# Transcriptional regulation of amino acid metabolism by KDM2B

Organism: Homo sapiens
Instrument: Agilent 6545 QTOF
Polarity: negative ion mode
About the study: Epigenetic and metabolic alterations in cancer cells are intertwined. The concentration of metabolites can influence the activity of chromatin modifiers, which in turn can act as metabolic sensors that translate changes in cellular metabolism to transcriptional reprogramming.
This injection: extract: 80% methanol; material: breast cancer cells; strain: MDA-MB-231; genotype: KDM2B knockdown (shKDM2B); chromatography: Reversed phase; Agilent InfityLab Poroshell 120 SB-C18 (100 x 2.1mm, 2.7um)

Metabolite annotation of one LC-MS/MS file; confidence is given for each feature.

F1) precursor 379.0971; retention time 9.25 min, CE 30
top, >50%:
192.0473 [C10H10NOS-]; 74.0058 [C2H4NS-]
mid, 5-20%:
142.0499 [C6H8NO3-]; 193.0508; 229.1348
low, <5%:
98.0598; 158.0598; 70.0844; 71.9900; 139.0864; 117.0329
Best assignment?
C17H19N2O6S-; most likely C17H20N2O6S as [M-H]-. No structure assigned.
Ranked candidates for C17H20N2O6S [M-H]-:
  CC1(C)SC(C(NC(=O)Cc2ccccc2)C(=O)O)N(C=O)C1C(=O)O 0.17
  CC1(C)SC2C(NC(=O)C(C(=O)O)c3ccccc3)C(O)N2C1C(=O)O 0.12
  CC1(C)SC(C(C=O)NC(=O)C(C(=O)O)c2ccccc2)NC1C(=O)O 0.05
  CC1(NC(=O)Cc2ccccc2)SC(C)(C)C(C(=O)O)(C(=O)O)N1C=O 0.05
  none of these 0.61

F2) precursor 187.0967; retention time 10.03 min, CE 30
top, >50%:
125.0959 [C8H13O- (CH2O3 lost)]; 187.0964 [C9H15O4- precursor]
mid, 5-20%:
126.0986; 166.9921
low, <5%:
169.0868; 143.1062; 97.0644; 147.0049; 158.9874
Annotation?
C9H15O4-; most likely C9H16O4 as [M-H]-. No structure assigned.
Ranked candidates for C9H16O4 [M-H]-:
  Azelaic acid, O=C(O)CCCCCCCC(=O)O 0.32
  Aspinonene, CC(O)C=CC(O)(CO)C1OC1C 0.03
  none of these 0.65

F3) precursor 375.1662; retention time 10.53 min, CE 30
top, >50%:
173.0809 [C8H13O4-]; 145.0499 [C6H9O4-]; 247.1171 [C11H19O6-]
high, 20-50%:
83.0487 [C5H7O-]; 375.1690; 111.0807 [C7H11O-]; 219.0881
mid, 5-20%:
127.0385 [C6H7O3-]; 101.0594 [C5H9O2-]; 112.9837; 244.0293
low, <5%:
143.0705 [C7H11O3-]; 72.9420; 195.1283; 210.9992
Identity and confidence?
Ion formula C17H27O9-; adduct and structure open.

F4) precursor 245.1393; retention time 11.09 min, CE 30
top, >50%:
185.1171 [C10H17O3- (C2H4O2 lost)]; 204.9882
high, 20-50%:
224.9971; 245.1396 [C12H21O5- precursor]; 183.1383 [C11H19O2- (CH2O3 lost)]; 180.9877; 59.0125 [C2H3O2-]
mid, 5-20%:
227.1281 [C12H19O4- (H2O lost)]; 216.9904; 176.9971; 165.1264 [C11H17O- (CH4O4 lost)]; 115.0190
low, <5%:
125.0959 [C8H13O-]; 178.9904; 197.0032; 218.0310; 68.9942; 216.0385; 202.0362; 205.9911; 185.0024; 161.0010; 186.1196; 187.0965; 156.9890; 112.9837; 87.0075
Annotation?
Ion formula C12H21O5-; adduct and structure open. Likely class: Hydroxy acids and derivatives.

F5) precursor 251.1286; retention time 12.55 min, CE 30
top, >50%:
189.1275 [C13H17O- (CH2O3 lost)]
high, 20-50%:
120.9587; 221.1170 [C13H17O3- (CH2O lost)]
mid, 5-20%:
179.1063 [C11H15O2- (C3H4O2 lost)]; 207.1027; 190.1304; 231.0067; 210.9992; 59.0124 [C2H3O2-]
low, <5%:
190.9915; 233.0430; 79.9556; 109.0275; 182.9879
Which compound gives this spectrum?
C14H19O4-; most likely C14H20O4 as [M-H]-. No structure assigned.
Ranked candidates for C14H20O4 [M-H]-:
  CC1CCCCC2C(=O)C=CC(O)C2CC(=O)O1 0.15
  none of these 0.85

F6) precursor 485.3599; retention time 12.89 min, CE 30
top, >50%:
242.1777 [C16H22N2-•]
mid, 5-20%:
340.9814; 225.1508; 243.1782; 300.9926
low, <5%:
128.9948; 119.8708
Which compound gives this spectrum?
Ion formula C26H49N2O6-; adduct and structure open. Likely class: Fatty Acyls. Another ion of the same compound would help confirm this.

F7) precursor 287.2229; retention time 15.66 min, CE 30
top, >50%:
59.0125 [C2H3O2-]
high, 20-50%:
227.2022
mid, 5-20%:
287.2241; 266.9861; 246.9993; 169.1597; 182.9855; 255.1951 [C15H27O3- (CH4O lost)]; 226.9950; 143.0348; 129.0198
low, <5%:
144.0314; 130.0166; 116.9945; 209.1911; 202.9929; 170.9857; 220.9861; 197.1922
Which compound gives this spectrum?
Ion formula C16H31O4-; adduct and structure open.
